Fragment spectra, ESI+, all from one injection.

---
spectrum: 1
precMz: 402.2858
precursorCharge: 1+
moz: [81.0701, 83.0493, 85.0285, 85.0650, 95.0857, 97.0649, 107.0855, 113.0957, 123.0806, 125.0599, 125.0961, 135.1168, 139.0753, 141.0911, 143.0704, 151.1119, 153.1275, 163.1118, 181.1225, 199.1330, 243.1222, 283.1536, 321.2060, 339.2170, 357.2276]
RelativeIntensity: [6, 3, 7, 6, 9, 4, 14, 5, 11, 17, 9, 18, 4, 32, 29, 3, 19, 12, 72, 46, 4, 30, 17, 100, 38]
annotation: ["C6H9+", null, "C4H5O2+", "C5H9O+", "C7H11+", "C6H9O+", "C8H11+", "C7H13O+", "C8H11O+", "C7H9O2+", "C8H13O+", "C10H15+", null, "C8H13O2+", "C7H11O3+", null, "C10H17O+", "C11H15O+", "C11H17O2+", "C11H19O3+", null, null, "C19H29O4+ (C2H11NO2 lost)", "C19H31O5+ (C2H9NO lost)", "C19H33O6+ (C2H7N lost)"]
ID: Ion C21H40NO6+, likely [M+NH4]+ of C21H36O6; structure open. Eluted at 245 s.

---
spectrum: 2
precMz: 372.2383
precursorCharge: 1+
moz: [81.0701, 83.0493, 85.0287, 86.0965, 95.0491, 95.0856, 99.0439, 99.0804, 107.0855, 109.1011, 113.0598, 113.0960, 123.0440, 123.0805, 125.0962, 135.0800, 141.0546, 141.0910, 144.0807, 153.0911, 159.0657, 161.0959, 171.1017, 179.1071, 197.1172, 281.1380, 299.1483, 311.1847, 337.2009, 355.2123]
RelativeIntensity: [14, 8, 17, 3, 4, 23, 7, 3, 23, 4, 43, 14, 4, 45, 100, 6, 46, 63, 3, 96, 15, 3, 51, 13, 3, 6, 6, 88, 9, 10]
annotation: ["C6H9+", "C5H7O+", "C4H5O2+", null, null, "C7H11+", "C5H7O2+", null, "C8H11+", "C8H13+", "C6H9O2+", "C7H13O+", null, "C8H11O+", "C8H13O+", "C9H11O+", "C7H9O3+", "C8H13O2+", null, "C9H13O2+", "C7H11O4+", null, "C9H15O3+", "C11H15O2+ (C8H19NO4 lost)", null, null, "C15H23O6+ (C4H11N lost)", "C17H27O5+ (C2H7NO lost)", "C19H29O5+ (H2O + NH3 lost)", "C19H31O6+ (NH3 lost)"]
ID: Ion formula C19H34NO6+; adduct and structure open. Eluted at 235 s.

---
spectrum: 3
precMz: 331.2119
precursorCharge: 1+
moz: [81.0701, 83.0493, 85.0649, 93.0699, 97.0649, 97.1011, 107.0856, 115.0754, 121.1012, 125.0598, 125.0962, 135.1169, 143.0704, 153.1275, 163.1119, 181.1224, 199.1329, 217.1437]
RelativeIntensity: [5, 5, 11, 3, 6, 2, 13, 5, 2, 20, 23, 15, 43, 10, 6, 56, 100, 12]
annotation: ["C6H9+", "C5H7O+", "C5H9O+", "C7H9+", "C6H9O+", "C7H13+", "C8H11+", "C6H11O2+", "C9H13+", "C7H9O2+", "C8H13O+", "C10H15+ (C7H16O6 lost)", "C7H11O3+ (C10H20O3 lost)", "C10H17O+ (C7H14O5 lost)", "C11H15O+ (C6H16O5 lost)", "C11H17O2+ (C6H14O4 lost)", "C11H19O3+ (C6H12O3 lost)", "C11H21O4+ (C6H10O2 lost)"]
ID: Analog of Bonactin (CCC(O)CC1CCC(C(C)C(=O)OC(C)CC2CCC(C(C)C(=O)O)O2)O1); mass difference -70.0419, -C4H6O. So [M+H]+ of C17H30O6. The link is tentative. Eluted at 225 s.

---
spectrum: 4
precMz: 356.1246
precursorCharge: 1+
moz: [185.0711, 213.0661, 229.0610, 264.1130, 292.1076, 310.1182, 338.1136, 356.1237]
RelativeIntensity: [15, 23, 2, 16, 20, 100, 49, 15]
annotation: ["C11H9N2O+ (C7H9NO4 lost)", "C12H9N2O2+ (C6H9NO3 lost)", null, "C16H14N3O+ (C2H4O4 lost)", "C17H14N3O2+ (CH2O2 + H2O lost)", "C17H16N3O3+ (CH2O2 lost)", "C18H16N3O4+ (H2O lost)", "C18H18N3O5+ (precursor)"]
ID: Ion C18H18N3O5+, likely [M+H]+ of C18H17N3O5; structure open. Eluted at 245 s.

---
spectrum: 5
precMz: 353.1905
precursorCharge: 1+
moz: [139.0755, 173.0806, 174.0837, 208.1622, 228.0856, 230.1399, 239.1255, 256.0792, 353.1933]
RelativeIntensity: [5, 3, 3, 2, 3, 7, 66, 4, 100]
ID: Not annotated. Eluted at 226 s.

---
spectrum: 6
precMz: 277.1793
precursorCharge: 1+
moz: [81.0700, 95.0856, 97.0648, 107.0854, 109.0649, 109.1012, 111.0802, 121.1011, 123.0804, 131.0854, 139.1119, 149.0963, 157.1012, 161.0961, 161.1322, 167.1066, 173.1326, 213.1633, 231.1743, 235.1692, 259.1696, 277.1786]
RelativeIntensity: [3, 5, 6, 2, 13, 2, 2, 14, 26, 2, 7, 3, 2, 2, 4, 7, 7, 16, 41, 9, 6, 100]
annotation: ["C6H9+ (C11H16O3 lost)", "C7H11+ (C10H14O3 lost)", "C6H9O+ (C11H16O2 lost)", "C8H11+ (C9H14O3 lost)", "C7H9O+ (C10H16O2 lost)", "C8H13+ (C9H12O3 lost)", "C7H11O+ (C10H14O2 lost)", "C9H13+ (C8H12O3 lost)", "C8H11O+ (C9H14O2 lost)", "C10H11+ (C7H14O3 lost)", "C9H15O+ (C8H10O2 lost)", "C10H13O+ (C7H12O2 lost)", "C12H13+ (C5H12O3 lost)", "C11H13O+ (C6H12O2 lost)", "C12H17+ (C5H8O3 lost)", "C10H15O2+ (C7H10O lost)", "C13H17+ (C4H8O3 lost)", "C16H21+ (CH2O2 + H2O lost)", "C16H23O+ (CH2O2 lost)", "C15H23O2+ (C2H2O lost)", "C17H23O2+ (H2O lost)", "C17H25O3+ (precursor)"]
ID: Ion C17H25O3+, likely [M+H]+ of C17H24O3; structure open. Eluted at 239 s.
Candidates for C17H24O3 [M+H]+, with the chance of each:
13-Keto-8(14)-Podocarpen-18-oic acid, CC1(C(=O)O)CCCC2(C)C3CCC(=O)C=C3CCC12 0.57
CC1(C(=O)O)CCC2C(CCC3=CC(=O)CCC32C)C1 0.04
CC(C)=C1CC(C)(C(=O)O)C23CCCC12CC(=O)CC3 0.03
not listed 0.36

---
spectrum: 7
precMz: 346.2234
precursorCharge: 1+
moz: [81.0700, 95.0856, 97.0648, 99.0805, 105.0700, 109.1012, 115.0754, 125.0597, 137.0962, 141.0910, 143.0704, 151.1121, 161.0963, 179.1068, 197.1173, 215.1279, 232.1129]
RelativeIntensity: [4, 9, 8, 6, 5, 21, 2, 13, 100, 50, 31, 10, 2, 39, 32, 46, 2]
annotation: [null, "C7H11+", "C6H9O+", "C6H11O+", "C8H9+", "C8H13+", null, "C7H9O2+", "C9H13O+", "C8H13O2+", "C7H11O3+", "C10H15O+ (C7H17NO5 lost)", null, "C11H15O2+ (C6H17NO4 lost)", "C11H17O3+ (C6H15NO3 lost)", "C11H19O4+ (C6H13NO2 lost)", null]
ID: Ion formula C17H32NO6+; adduct and structure open. Another ion of the same compound would help confirm this. Eluted at 233 s.

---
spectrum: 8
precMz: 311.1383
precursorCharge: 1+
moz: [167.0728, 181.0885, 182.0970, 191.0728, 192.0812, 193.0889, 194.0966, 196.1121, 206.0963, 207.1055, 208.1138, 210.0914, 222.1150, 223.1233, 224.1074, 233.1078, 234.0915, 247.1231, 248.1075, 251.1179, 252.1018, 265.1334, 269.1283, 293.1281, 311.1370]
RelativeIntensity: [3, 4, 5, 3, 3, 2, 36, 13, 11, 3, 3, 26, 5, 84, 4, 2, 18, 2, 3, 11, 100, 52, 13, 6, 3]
annotation: [null, null, "C13H12N+ (C5H7NO3 lost)", null, null, null, "C14H12N+ (C4H7NO3 lost)", "C14H14N+ (C4H5NO3 lost)", "C15H12N+ (C3H7NO3 lost)", null, null, "C14H12NO+ (C4H7NO2 lost)", null, "C15H15N2+ (C3H4O3 lost)", "C15H14NO+ (C3H5NO2 lost)", null, "C16H12NO+ (C2H7NO2 lost)", null, null, "C16H15N2O+ (C2H4O2 lost)", "C16H14NO2+ (C2H5NO lost)", "C17H17N2O+ (CH2O2 lost)", "C16H17N2O2+ (C2H2O lost)", "C18H17N2O2+ (H2O lost)", "C18H19N2O3+ (precursor)"]
ID: Ion C18H19N2O3+, likely [M+H]+ of C18H18N2O3; structure open. Eluted at 240 s.
Candidates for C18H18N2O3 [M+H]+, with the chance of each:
Orantinib, Cc1[nH]c(C=C2C(O)=Nc3ccccc32)c(C)c1CCC(=O)O 0.10
not listed 0.90

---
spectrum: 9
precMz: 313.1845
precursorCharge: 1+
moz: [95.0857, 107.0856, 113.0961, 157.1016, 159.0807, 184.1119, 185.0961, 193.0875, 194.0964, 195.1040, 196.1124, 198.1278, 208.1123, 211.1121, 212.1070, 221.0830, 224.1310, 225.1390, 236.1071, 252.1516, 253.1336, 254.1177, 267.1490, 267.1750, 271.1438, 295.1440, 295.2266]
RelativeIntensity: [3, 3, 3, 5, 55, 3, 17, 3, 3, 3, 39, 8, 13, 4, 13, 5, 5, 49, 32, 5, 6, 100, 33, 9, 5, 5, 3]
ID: Unassigned. Eluted at 242 s.

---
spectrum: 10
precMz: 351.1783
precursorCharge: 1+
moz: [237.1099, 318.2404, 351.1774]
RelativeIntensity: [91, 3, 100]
annotation: ["C11H18NaO4+ (C6H10O2 lost)", null, "C17H28NaO6+ (precursor)"]
ID: Ion formula C17H28NaO6+; adduct and structure open. Eluted at 232 s.
Candidates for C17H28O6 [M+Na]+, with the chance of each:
CCCCCCCCCCC(C(=O)O)C1(C(=O)O)CCC(=O)O1 0.30
not listed 0.70

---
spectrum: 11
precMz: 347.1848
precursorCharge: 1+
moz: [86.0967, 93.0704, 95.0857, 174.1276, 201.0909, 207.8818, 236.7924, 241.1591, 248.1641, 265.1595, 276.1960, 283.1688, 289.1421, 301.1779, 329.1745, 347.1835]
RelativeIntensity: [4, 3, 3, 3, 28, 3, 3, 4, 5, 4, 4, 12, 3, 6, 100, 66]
annotation: [null, null, null, null, "C13H13O2+ (C7H14O3 lost)", null, null, null, null, null, null, "C19H23O2+ (CH2O2 + H2O lost)", null, null, "C20H25O4+ (H2O lost)", "C20H27O5+ (precursor)"]
ID: Ion C20H27O5+, likely [M+H]+ of C20H26O5; structure open. Class: Prenol lipids. Eluted at 238 s.

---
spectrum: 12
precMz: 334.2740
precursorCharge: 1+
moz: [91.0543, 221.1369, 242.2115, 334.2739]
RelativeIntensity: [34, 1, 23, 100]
annotation: ["C7H7+", null, "C14H28NO2+ (C7H8 lost)", "C21H36NO2+ (precursor)"]
ID: Ion C21H36NO2+, likely [M]+ of C21H36NO2; structure open. Class: Benzene and substituted derivatives. Eluted at 231 s.
Candidates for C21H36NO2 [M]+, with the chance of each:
C[N+](C)(CCCCCCCCCCCC(=O)O)Cc1ccccc1 (in silico) 0.19
benzyl-(2-decoxy-2-oxoethyl)-dimethylazanium, CCCCCCCCCCOC(=O)C[N+](C)(C)Cc1ccccc1 0.05
not listed 0.76

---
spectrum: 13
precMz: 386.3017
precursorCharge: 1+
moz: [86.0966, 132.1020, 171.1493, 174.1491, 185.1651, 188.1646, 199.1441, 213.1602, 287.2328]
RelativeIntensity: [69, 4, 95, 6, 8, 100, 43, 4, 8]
annotation: ["C5H12N+", null, "C9H19N2O+", "C9H20NO2+", "C10H21N2O+", "C10H22NO2+ (C10H18N2O2 lost)", "C10H19N2O2+ (C10H21NO2 lost)", null, "C15H31N2O3+ (C5H9NO lost)"]
ID: Ion C20H40N3O4+, likely [M+H]+ of C20H39N3O4; structure open. Class: Polypeptides. Eluted at 225 s.

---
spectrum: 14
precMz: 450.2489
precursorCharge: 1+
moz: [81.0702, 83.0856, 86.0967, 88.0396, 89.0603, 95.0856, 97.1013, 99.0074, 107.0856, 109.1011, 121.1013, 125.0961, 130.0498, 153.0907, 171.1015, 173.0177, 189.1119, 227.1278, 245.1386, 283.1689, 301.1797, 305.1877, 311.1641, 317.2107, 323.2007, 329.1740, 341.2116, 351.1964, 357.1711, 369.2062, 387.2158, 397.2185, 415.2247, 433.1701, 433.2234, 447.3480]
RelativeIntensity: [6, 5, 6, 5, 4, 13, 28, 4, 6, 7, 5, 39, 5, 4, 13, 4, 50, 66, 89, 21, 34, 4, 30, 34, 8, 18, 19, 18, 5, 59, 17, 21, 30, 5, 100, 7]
annotation: ["C6H9+", "C6H11+", null, null, null, "C7H11+", "C7H13+", "C4H3O3+", "C8H11+", "C8H13+", "C9H13+", "C8H13O+", null, "C9H13O2+", "C9H15O3+", null, "C9H17O4+", "C12H19O4+", "C12H21O5+", "C19H23O2+ (C5H13NO5 lost)", "C19H25O3+ (C5H11NO4 lost)", null, null, "C20H29O3+ (C4H7NO4 lost)", "C22H27O2+ (C2H9NO5 lost)", "C20H25O4+ (C4H11NO3 lost)", "C22H29O3+ (C2H7NO4 lost)", "C23H27O3+ (CH9NO4 lost)", "C21H25O5+ (C3H11NO2 lost)", "C23H29O4+ (CH7NO3 lost)", "C23H31O5+ (CH5NO2 lost)", null, null, null, "C24H33O7+ (NH3 lost)", null]
ID: Ion formula C24H36NO7+; adduct and structure open. Eluted at 236 s.

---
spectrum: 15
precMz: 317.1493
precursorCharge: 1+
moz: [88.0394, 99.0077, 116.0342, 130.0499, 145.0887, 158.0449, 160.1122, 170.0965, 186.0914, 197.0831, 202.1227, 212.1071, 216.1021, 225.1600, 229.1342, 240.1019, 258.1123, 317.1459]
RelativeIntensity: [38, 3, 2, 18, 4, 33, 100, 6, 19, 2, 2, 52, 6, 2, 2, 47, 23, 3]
annotation: ["C3H6NO2+", null, null, "C5H8NO3+ (C12H13NO lost)", null, "C6H8NO4+ (C11H13N lost)", "C11H14N+ (C6H7NO4 lost)", "C12H12N+ (C5H9NO4 lost)", "C12H12NO+ (C5H9NO3 lost)", null, null, "C14H14NO+ (C3H7NO3 lost)", "C13H14NO2+ (C4H7NO2 lost)", null, null, "C15H14NO2+ (C2H7NO2 lost)", "C15H16NO3+ (C2H5NO lost)", null]
ID: Ion formula probably C17H21N2O4+. Eluted at 235 s.

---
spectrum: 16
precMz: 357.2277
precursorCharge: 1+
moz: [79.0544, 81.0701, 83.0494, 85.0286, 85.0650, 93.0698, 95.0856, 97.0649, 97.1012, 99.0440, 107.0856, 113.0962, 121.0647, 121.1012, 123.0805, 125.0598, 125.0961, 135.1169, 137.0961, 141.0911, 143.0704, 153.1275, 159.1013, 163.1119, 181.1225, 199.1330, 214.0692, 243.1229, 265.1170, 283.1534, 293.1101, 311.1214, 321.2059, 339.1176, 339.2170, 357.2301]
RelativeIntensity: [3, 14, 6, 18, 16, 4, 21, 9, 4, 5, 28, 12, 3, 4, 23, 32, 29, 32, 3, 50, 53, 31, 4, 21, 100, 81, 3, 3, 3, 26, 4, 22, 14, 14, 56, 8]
annotation: [null, "C6H9+", "C5H7O+", "C4H5O2+", "C5H9O+", null, "C7H11+", "C6H9O+", "C7H13+", "C5H7O2+", "C8H11+", "C7H13O+", null, null, "C8H11O+", "C7H9O2+", "C8H13O+", "C10H15+", null, "C8H13O2+", "C7H11O3+", "C10H17O+", "C8H15O3+ (C11H18O3 lost)", "C11H15O+ (C8H18O5 lost)", "C11H17O2+ (C8H16O4 lost)", "C11H19O3+ (C8H14O3 lost)", null, null, null, "C15H23O5+ (C4H10O lost)", null, null, "C19H29O4+ (2 H2O lost)", null, "C19H31O5+ (H2O lost)", "C19H33O6+ (precursor)"]
ID: Ion formula C19H33O6+; adduct and structure open. Eluted at 245 s.

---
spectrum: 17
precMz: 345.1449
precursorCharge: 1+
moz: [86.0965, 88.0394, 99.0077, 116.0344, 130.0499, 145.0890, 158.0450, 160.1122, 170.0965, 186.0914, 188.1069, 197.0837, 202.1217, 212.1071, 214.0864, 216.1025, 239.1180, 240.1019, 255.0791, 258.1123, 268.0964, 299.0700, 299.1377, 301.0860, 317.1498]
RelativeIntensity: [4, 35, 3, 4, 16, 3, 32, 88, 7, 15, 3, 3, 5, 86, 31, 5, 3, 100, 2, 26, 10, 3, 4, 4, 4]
annotation: [null, "C3H6NO2+", null, null, "C5H8NO3+", null, "C6H8NO4+ (C12H13NO lost)", "C11H14N+ (C7H7NO5 lost)", "C12H12N+ (C6H9NO5 lost)", "C12H12NO+ (C6H9NO4 lost)", null, null, null, "C14H14NO+ (C4H7NO4 lost)", "C13H12NO2+ (C5H9NO3 lost)", "C13H14NO2+ (C5H7NO3 lost)", null, "C15H14NO2+ (C3H7NO3 lost)", null, "C15H16NO3+ (C3H5NO2 lost)", "C16H14NO3+ (C2H7NO2 lost)", null, null, null, "C17H21N2O4+ (CO lost)"]
ID: Ion C18H21N2O5+, likely [M+H]+ of C18H20N2O5; structure open. Eluted at 225 s.

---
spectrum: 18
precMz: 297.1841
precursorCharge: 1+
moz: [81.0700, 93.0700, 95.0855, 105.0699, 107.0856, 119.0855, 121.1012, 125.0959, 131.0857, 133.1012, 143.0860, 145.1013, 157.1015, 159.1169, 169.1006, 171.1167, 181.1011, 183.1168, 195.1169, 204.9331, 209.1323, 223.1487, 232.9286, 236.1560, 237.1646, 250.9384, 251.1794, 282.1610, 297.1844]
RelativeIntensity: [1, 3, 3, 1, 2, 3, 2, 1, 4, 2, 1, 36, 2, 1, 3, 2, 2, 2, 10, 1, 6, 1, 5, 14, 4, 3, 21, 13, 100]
annotation: ["C6H9+", "C7H9+", "C7H11+", "C8H9+ (C12H16O2 lost)", "C8H11+ (C12H14O2 lost)", "C9H11+ (C11H14O2 lost)", "C9H13+ (C11H12O2 lost)", "C8H13O+ (C12H12O lost)", "C10H11+ (C10H14O2 lost)", "C10H13+ (C10H12O2 lost)", null, "C11H13+ (C9H12O2 lost)", "C12H13+ (C8H12O2 lost)", null, "C13H13+ (C7H12O2 lost)", "C13H15+ (C7H10O2 lost)", "C14H13+ (C6H12O2 lost)", "C14H15+ (C6H10O2 lost)", "C15H15+ (C5H10O2 lost)", null, "C16H17+ (C4H8O2 lost)", null, null, "C18H20+•", "C18H21+ (C2H4O2 lost)", null, "C19H23+ (CH2O2 lost)", "C19H22O2+•", "C20H25O2+ (precursor)"]
ID: Ion formula C20H25O2+; adduct and structure open. Class: Prenol lipids. Eluted at 237 s.

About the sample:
Source: Amycolatopsis
MS platform: Q-Exactive
Preparation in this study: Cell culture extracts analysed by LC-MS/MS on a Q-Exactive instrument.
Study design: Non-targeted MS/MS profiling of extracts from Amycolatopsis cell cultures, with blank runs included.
Material: cell culture extract
Method: Q-Exactive LC-MS/MS
Study: Amycolatopsis Extracts
Accession: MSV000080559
